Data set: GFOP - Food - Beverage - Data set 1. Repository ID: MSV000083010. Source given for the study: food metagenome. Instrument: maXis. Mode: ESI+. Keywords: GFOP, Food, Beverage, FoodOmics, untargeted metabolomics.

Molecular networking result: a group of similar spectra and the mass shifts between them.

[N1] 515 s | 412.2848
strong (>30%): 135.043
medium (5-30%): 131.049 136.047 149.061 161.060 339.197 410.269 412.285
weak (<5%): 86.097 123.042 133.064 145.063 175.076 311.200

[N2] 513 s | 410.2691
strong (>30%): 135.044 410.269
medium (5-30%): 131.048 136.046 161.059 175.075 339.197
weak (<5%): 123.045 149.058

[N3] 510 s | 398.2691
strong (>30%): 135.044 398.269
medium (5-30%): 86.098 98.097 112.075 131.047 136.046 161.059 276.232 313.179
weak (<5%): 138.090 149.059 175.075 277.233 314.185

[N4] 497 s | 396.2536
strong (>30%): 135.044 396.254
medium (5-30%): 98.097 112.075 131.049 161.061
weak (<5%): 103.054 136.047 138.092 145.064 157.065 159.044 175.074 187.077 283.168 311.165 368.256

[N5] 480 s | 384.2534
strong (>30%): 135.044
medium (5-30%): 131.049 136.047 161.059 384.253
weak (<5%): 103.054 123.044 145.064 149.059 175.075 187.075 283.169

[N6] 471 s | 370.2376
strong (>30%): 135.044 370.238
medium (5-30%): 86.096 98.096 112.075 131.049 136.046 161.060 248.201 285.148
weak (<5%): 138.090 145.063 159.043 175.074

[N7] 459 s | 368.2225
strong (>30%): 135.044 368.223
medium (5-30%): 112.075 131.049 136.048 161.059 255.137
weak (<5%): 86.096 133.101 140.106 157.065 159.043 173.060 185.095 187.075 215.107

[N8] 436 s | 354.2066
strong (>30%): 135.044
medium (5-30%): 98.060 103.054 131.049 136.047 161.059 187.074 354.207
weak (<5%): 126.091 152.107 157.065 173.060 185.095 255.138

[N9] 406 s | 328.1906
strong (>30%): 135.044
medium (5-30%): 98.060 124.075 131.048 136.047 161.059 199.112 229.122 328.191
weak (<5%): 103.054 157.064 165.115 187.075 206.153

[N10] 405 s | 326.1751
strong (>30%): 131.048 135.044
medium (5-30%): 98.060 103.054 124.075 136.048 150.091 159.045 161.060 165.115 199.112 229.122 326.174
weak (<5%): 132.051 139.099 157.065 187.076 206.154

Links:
N1 = N5 +C2H4 (28.031)
N1 = N2 +H2 (2.016)
N4 = N5 +C (12.000)
N5 = N8 +C2H6 (30.047)
N5 = N9 +C4H8 (56.063)
N4 = N6 +C2H2 (26.016)
N4 = N7 +C2H4 (28.031)
N3 = N4 +H2 (2.016)
N8 = N10 +C2H4 (28.031)

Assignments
N1: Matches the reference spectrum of Brachystamide b. Formula C26H37NO3, ion [M+H]+, structure CC(C)CNC(=O)C=CC=CCCCCCCCCC=Cc1ccc2c(c1)OCO2. Chain isomers are possible. Belongs to Organoheterocyclic compounds > Benzodioxoles.
N5: guineensine, C24H33NO3, [M+H]+, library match (level 2). SMILES CC(C)CNC(=O)C=CC=CCCCCCCC=Cc1ccc2c(c1)OCO2 The spectrum does not place double bonds or branches. Compound class: Organoheterocyclic compounds / Benzodioxoles.
N2: The ion is C26H36NO3+. Likely class: Benzodioxoles.
N4: [M+H]+, C25H33NO3, O=C(C=CC=CCCCCCCC=Cc1ccc2c(c1)OCO2)N1CCCCC1, Piperchabamide c [level 2] The spectrum does not place double bonds or branches. Belongs to Organoheterocyclic compounds > Benzodioxoles.
N8: The ion is C22H28NO3+. Likely class: Benzodioxoles.
N9: The ion is C20H26NO3+. Likely class: Benzodioxoles.
N6: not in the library; C23H31NO3 as [M+H]+, related to N4 by -C2H2. Suggests C2H2 fewer.
N7: The ion is C23H30NO3+. Likely class: Benzodioxoles.
N3: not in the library; C25H35NO3 as [M+H]+, related to N4 by +H2. Most simply two more hydrogens (a reduced form), position undetermined.
N10: The ion is C20H24NO3+. Likely class: Benzodioxoles.
